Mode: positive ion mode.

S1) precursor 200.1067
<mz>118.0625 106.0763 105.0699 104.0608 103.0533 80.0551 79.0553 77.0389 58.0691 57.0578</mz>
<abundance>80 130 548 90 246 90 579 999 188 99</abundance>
Composition C13H14NO+; not identified further. tR 1.1 min.
Assigned peaks: 77.0389 C6H5+; 79.0553 C6H7+; 103.0533 C8H7+; 105.0699 C8H9+

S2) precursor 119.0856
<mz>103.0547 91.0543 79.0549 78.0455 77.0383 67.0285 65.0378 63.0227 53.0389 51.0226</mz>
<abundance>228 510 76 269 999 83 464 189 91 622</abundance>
Composition C9H11+; not identified further. tR 2.8 min.
Assigned peaks: 51.0226 C4H3+; 53.0389 C4H5+; 63.0227 C5H3+; 65.0378 C5H5+; 77.0383 C6H5+; 79.0549 C6H7+; 91.0543 C7H7+; 103.0547 C8H7+

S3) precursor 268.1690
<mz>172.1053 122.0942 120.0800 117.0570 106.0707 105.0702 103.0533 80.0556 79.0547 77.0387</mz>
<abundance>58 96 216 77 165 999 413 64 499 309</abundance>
C18H22NO+; most likely C18H21NO as [M+H]+. No structure assigned. tR 1.6 min.
Assigned peaks: 77.0387 C6H5+; 79.0547 C6H7+; 103.0533 C8H7+; 105.0702 C8H9+; 120.0800 C8H10N+

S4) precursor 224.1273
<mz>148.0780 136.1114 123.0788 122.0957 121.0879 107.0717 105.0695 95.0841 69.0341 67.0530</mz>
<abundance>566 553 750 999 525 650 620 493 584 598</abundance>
Composition C12H18NO3+; not identified further. tR 2.2 min.
Assigned peaks: 67.0530 C5H7+; 69.0341 C4H5O+; 95.0841 C7H11+; 105.0695 C8H9+; 122.0957 C8H12N+; 123.0788 C8H11O+; 136.1114 C9H14N+

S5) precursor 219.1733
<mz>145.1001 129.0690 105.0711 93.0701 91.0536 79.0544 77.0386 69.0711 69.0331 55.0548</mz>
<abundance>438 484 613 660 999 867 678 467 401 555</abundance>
Composition C15H23O+; not identified further. tR 2.2 min.
Assigned peaks: 55.0548 C4H7+; 69.0331 C4H5O+; 69.0711 C5H9+; 77.0386 C6H5+; 79.0544 C6H7+; 91.0536 C7H7+; 93.0701 C7H9+; 105.0711 C8H9+; 145.1001 C11H13+

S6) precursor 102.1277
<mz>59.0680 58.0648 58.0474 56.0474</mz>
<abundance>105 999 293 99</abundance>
C6H16N+; most likely C6H15N as [M+H]+. No structure assigned. Likely class: Organonitrogen compounds. tR 5.6 min.
Assigned peaks: 58.0648 C3H8N+
Chance of each structure for C6H15N [M+H]+: Triethylamine, CCN(CC)CC: 0.38; Dipropylamine, CCCNCCC: 0.10; 1,3-Dimethylbutylamine, CC(C)CC(C)N: 0.09; N,N-dimethylbutylamine, CCCCN(C)C: 0.08; other: 0.35

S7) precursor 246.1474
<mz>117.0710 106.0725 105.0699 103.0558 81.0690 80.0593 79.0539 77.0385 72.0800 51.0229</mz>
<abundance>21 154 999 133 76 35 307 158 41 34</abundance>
Composition C15H20NO2+; not identified further. tR 2.4 min.
Assigned peaks: 72.0800 C4H10N+; 77.0385 C6H5+; 79.0539 C6H7+; 81.0690 C6H9+; 105.0699 C8H9+

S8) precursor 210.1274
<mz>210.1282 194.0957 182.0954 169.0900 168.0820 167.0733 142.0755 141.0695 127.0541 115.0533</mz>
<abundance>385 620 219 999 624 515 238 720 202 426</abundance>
Composition C15H16N+; not identified further. tR 0.9 min.
Assigned peaks: 115.0533 C9H7+; 127.0541 C10H7+; 141.0695 C11H9+; 168.0820 C12H10N+; 182.0954 C13H12N+; 194.0957 C14H12N+; 210.1282 precursor
Chance of each structure for C15H15N [M+H]+: Centanafadine, c1ccc2cc(C34CNCC3C4)ccc2c1: 0.35; other: 0.65

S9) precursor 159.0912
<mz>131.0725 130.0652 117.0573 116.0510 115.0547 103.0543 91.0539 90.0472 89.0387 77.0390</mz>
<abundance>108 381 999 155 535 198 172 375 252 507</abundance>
C10H11N2+; most likely C10H10N2 as [M+H]+. No structure assigned. tR 1.2 min.
Assigned peaks: 77.0390 C6H5+; 89.0387 C7H5+; 91.0539 C7H7+; 103.0543 C8H7+; 115.0547 C9H7+; 130.0652 C9H8N+

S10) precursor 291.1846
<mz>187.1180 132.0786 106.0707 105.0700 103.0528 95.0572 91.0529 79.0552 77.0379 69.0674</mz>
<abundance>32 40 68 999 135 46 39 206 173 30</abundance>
C20H23N2+; most likely C20H22N2 as [M+H]+. No structure assigned. tR 2.2 min.
Assigned peaks: 77.0379 C6H5+; 79.0552 C6H7+; 103.0528 C8H7+; 105.0700 C8H9+

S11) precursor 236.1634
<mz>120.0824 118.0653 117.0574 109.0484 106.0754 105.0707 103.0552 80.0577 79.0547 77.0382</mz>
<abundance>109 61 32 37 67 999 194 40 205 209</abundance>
Composition C14H22NO2+; not identified further. tR 1.7 min.
Assigned peaks: 77.0382 C6H5+; 79.0547 C6H7+; 103.0552 C8H7+; 105.0707 C8H9+; 118.0653 C8H8N+

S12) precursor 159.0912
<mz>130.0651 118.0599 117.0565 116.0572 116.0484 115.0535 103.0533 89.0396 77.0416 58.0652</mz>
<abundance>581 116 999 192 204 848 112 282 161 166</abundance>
C10H11N2+; most likely C10H10N2 as [M+H]+. No structure assigned. tR 1.7 min.
Assigned peaks: 89.0396 C7H5+; 103.0533 C8H7+; 115.0535 C9H7+; 116.0484 C8H6N+; 130.0651 C9H8N+

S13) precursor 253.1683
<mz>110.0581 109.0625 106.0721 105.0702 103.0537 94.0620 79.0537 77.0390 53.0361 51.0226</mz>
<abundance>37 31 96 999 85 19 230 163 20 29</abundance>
Composition C17H21N2+; not identified further. tR 1.9 min.
Assigned peaks: 77.0390 C6H5+; 79.0537 C6H7+; 103.0537 C8H7+; 105.0702 C8H9+

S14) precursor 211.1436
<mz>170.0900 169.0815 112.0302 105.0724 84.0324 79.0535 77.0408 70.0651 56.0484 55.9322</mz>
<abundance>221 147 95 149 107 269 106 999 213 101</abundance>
Composition C11H19N2O2+; not identified further. tR 1.2 min.
Assigned peaks: 56.0484 C3H6N+; 70.0651 C4H8N+; 79.0535 C6H7+

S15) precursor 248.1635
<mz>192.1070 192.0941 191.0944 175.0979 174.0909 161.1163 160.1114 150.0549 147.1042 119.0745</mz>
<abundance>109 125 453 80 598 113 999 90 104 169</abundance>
C15H22NO2+; most likely C15H21NO2 as [M+H]+. No structure assigned. tR 1.2 min.
Assigned peaks: 150.0549 C8H8NO2+; 160.1114 C11H14N+; 174.0909 C11H12NO+

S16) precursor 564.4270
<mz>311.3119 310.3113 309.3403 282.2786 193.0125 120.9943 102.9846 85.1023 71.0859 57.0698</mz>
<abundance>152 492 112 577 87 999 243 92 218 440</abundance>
Composition C30H62NO6S+; not identified further. tR 4.9 min.
Assigned peaks: 57.0698 C4H9+; 71.0859 C5H11+; 85.1023 C6H13+; 102.9846 C3H3O2S+; 120.9943 C3H5O3S+; 282.2786 C18H36NO+; 310.3113 C20H40NO+

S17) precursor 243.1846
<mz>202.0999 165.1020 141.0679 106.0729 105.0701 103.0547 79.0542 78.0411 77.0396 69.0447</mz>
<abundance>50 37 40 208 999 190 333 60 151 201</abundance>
Composition C16H23N2+; not identified further. tR 1.9 min.
Assigned peaks: 69.0447 C3H5N2+; 77.0396 C6H5+; 79.0542 C6H7+; 103.0547 C8H7+; 105.0701 C8H9+

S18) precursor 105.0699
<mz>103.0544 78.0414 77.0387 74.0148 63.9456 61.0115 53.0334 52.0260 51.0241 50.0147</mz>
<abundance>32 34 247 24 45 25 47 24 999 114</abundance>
Composition C8H9+; not identified further. tR 1.5 min.
Assigned peaks: 51.0241 C4H3+; 77.0387 C6H5+

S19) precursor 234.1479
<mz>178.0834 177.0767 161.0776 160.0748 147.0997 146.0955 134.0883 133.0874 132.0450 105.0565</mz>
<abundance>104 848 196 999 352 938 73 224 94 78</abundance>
Composition C14H20NO2+; not identified further. tR 1.0 min.
Assigned peaks: 132.0450 C8H6NO+; 146.0955 C10H12N+; 160.0748 C10H10NO+

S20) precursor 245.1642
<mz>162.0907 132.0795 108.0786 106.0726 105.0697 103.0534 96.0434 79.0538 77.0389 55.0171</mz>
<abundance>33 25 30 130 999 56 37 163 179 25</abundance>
Composition C15H21N2O+; not identified further. tR 1.3 min.
Assigned peaks: 77.0389 C6H5+; 79.0538 C6H7+; 103.0534 C8H7+; 105.0697 C8H9+
Chance of each structure for C15H20N2O [M+H]+: Tricladin A, CCC1(C)N=C(C)C(=O)N1CCc1ccccc1: 0.12; other: 0.88

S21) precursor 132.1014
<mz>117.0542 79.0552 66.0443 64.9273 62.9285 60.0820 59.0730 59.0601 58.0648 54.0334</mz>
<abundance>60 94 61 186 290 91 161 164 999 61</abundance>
Composition C6H14NO2+; not identified further. tR 5.5 min.
Assigned peaks: 54.0334 C3H4N+; 58.0648 C3H8N+; 60.0820 C3H10N+; 79.0552 C6H7+
Chance of each structure: Beta-alanine betaine, C[N+](C)(C)CCC(=O)[O-] as [M]+: 0.26; Alanine betaine, CC(C(=O)[O-])[N+](C)(C)C as [M+H]+: 0.06; (3-hydroxy-2-oxopropyl)-trimethylazanium, C[N+](C)(C)CC(=O)CO as [M]+: 0.06; (2-methoxy-2-oxoethyl)-trimethylazanium, COC(=O)C[N+](C)(C)C as [M]+: 0.04; other: 0.58

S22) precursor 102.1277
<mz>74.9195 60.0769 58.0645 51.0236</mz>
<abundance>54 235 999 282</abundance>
C6H16N+; most likely C6H15N as [M+H]+. No structure assigned. Likely class: Organonitrogen compounds. tR 4.4 min.
Assigned peaks: 58.0645 C3H8N+
Chance of each structure for C6H15N [M+H]+: 1,3-Dimethylbutylamine, CC(C)CC(C)N: 0.35; 4-methylpentan-1-amine, CC(C)CCCN: 0.11; methanidyl(pentan-2-yl)azanium, [CH2-][NH2+]C(C)CCC: 0.10; Dipropylamine, CCCNCCC: 0.06; other: 0.38

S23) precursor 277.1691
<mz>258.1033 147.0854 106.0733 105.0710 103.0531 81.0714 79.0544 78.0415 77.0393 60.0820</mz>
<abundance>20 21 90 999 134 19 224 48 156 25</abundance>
Composition C19H21N2+; not identified further. tR 2.0 min.
Assigned peaks: 77.0393 C6H5+; 79.0544 C6H7+; 103.0531 C8H7+; 105.0710 C8H9+

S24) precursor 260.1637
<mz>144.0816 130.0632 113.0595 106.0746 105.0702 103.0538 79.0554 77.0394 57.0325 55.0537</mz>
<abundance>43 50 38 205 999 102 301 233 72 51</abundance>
Composition C16H22NO2+; not identified further. tR 2.6 min.
Assigned peaks: 55.0537 C4H7+; 57.0325 C3H5O+; 77.0394 C6H5+; 79.0554 C6H7+; 103.0538 C8H7+; 105.0702 C8H9+; 144.0816 C10H10N+

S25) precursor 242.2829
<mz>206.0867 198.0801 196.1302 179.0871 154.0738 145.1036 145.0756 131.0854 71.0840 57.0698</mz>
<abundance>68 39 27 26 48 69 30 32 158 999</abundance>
Composition C16H36N+; not identified further. Likely class: Organonitrogen compounds. tR 3.2 min.
Assigned peaks: 57.0698 C4H9+; 71.0840 C5H11+

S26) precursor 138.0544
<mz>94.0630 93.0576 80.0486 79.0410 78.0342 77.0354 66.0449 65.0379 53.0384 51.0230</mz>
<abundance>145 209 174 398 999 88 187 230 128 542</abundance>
Composition C7H8NO2+; not identified further. Likely class: Pyridines and derivatives. tR 0.3 min.
Assigned peaks: 51.0230 C4H3+; 53.0384 C4H5+; 65.0379 C5H5+; 78.0342 C5H4N+; 80.0486 C5H6N+

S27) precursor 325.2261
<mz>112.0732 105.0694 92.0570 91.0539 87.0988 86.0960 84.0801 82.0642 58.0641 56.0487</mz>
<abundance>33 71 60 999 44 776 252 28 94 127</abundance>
Level 2: Denatonium | C21H29N2O | [M]+ | [N+](CC)(CC)(CC(=O)Nc1c(C)cccc1C)Cc1ccccc1 No standard was run, so an isomer is possible. Belongs to Organic acids and derivatives > Carboxylic acids and derivatives. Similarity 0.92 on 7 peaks. tR 2.0 min.
Assigned peaks: 56.0487 C3H6N+; 58.0641 C3H8N+; 84.0801 C5H10N+; 86.0960 C5H12N+; 91.0539 C7H7+ benzyl/tropylium

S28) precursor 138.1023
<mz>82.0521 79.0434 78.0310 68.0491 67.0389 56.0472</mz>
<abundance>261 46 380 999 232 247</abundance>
C7H12N3+; most likely C7H11N3 as [M+H]+. No structure assigned. tR 0.3 min.
Assigned peaks: 68.0491 C4H6N+
Chance of each structure for C7H11N3 [M+H]+: 4-(2-cyanoethylamino)butanenitrile, N#CCCCNCCC#N: 0.20; other: 0.80

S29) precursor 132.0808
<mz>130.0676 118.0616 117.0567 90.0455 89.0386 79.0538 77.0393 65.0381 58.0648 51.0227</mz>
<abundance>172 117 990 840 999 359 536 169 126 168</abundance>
Composition C9H10N+; not identified further. Likely class: Indoles and derivatives. tR 1.2 min.
Assigned peaks: 51.0227 C4H3+; 65.0381 C5H5+; 77.0393 C6H5+; 79.0538 C6H7+; 89.0386 C7H5+

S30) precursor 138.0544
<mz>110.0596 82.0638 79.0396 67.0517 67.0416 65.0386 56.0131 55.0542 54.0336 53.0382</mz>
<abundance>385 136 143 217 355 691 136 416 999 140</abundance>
Composition C7H8NO2+; not identified further. tR 1.4 min.
Assigned peaks: 53.0382 C4H5+; 54.0336 C3H4N+; 55.0542 C4H7+; 56.0131 C2H2NO+; 65.0386 C5H5+; 82.0638 C5H8N+; 110.0596 C6H8NO+

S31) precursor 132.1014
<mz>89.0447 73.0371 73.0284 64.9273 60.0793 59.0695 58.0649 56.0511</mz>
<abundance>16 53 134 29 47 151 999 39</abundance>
Composition C6H14NO2+; not identified further. tR 4.5 min.
Assigned peaks: 58.0649 C3H8N+; 60.0793 C3H10N+; 73.0284 C3H5O2+
Chance of each structure: Beta-alanine betaine, C[N+](C)(C)CCC(=O)[O-] as [M]+: 0.26; Alanine betaine, CC(C(=O)[O-])[N+](C)(C)C as [M+H]+: 0.06; (3-hydroxy-2-oxopropyl)-trimethylazanium, C[N+](C)(C)CC(=O)CO as [M]+: 0.06; (2-methoxy-2-oxoethyl)-trimethylazanium, COC(=O)C[N+](C)(C)C as [M]+: 0.04; other: 0.58

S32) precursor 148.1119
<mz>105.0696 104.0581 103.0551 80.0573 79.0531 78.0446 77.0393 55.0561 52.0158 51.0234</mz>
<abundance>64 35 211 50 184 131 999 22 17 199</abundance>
Composition C10H14N+; not identified further. tR 2.2 min.
Assigned peaks: 51.0234 C4H3+; 77.0393 C6H5+; 79.0531 C6H7+; 103.0551 C8H7+; 105.0696 C8H9+

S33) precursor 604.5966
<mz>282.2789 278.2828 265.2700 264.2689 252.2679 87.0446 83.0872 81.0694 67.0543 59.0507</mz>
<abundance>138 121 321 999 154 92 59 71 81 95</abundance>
C40H78NO2+; most likely C40H79NO3 as [M+H-H2O]+. No structure assigned. Likely class: Sphingolipids. tR 4.9 min.
Assigned peaks: 67.0543 C5H7+; 81.0694 C6H9+; 87.0446 C4H7O2+; 252.2679 C17H34N+; 264.2689 C18H34N+; 278.2828 C19H36N+; 282.2789 C18H36NO+

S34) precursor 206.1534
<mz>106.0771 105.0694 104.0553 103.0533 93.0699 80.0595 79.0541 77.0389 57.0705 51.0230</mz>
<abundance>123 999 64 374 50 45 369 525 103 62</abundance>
Composition C13H20NO+; not identified further. tR 2.3 min.
Assigned peaks: 51.0230 C4H3+; 57.0705 C4H9+; 77.0389 C6H5+; 79.0541 C6H7+; 93.0699 C7H9+; 103.0533 C8H7+; 105.0694 C8H9+

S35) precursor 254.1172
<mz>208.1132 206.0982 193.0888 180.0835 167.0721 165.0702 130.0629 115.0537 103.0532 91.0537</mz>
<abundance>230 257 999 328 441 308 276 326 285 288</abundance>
C16H16NO2+; most likely C16H15NO2 as [M+H]+. No structure assigned. tR 1.0 min.
Assigned peaks: 91.0537 C7H7+; 103.0532 C8H7+; 115.0537 C9H7+; 165.0702 C13H9+; 208.1132 C15H14N+

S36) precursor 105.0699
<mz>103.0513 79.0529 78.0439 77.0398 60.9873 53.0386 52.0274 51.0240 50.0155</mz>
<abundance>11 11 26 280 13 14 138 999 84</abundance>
Composition C8H9+; not identified further. tR 0.7 min.
Assigned peaks: 51.0240 C4H3+; 77.0398 C6H5+

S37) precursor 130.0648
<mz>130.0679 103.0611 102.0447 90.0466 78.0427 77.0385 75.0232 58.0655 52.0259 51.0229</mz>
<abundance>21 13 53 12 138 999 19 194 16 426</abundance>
Composition C9H8N+; not identified further. tR 1.3 min.
Assigned peaks: 51.0229 C4H3+; 77.0385 C6H5+

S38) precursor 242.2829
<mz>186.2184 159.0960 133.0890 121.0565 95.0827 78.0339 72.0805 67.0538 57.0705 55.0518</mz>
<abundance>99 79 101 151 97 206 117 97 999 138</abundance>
Composition C16H36N+; not identified further. Likely class: Organonitrogen compounds. tR 5.5 min.
Assigned peaks: 57.0705 C4H9+; 72.0805 C4H10N+

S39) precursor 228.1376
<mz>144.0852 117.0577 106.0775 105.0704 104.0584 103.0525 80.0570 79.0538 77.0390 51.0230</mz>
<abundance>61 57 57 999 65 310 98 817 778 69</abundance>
Composition C15H18NO+; not identified further. tR 1.0 min.
Assigned peaks: 51.0230 C4H3+; 77.0390 C6H5+; 79.0538 C6H7+; 105.0704 C8H9+

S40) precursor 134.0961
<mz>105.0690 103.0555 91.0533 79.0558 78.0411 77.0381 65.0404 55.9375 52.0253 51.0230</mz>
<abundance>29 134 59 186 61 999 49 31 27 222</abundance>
Composition C9H12N+; not identified further. tR 1.7 min.
Assigned peaks: 51.0230 C4H3+; 77.0381 C6H5+; 91.0533 C7H7+; 103.0555 C8H7+

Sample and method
Species named by the depositors: Marine sponges, algae and tunicates
Preparation in this study: Ethanol extracts partitioned with n-BuOH, analysed by UPLC-QTOF-MS/MS (Agilent 6545); pure compounds run as authentic standards.
Study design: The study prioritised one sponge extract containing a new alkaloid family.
Material: marine sponge n-BuOH extract
Extract: n-BuOH partition of EtOH extract
Method: UPLC-QTOF MS/MS, Agilent 6545
Study: Marine Specimens Lab
MassIVE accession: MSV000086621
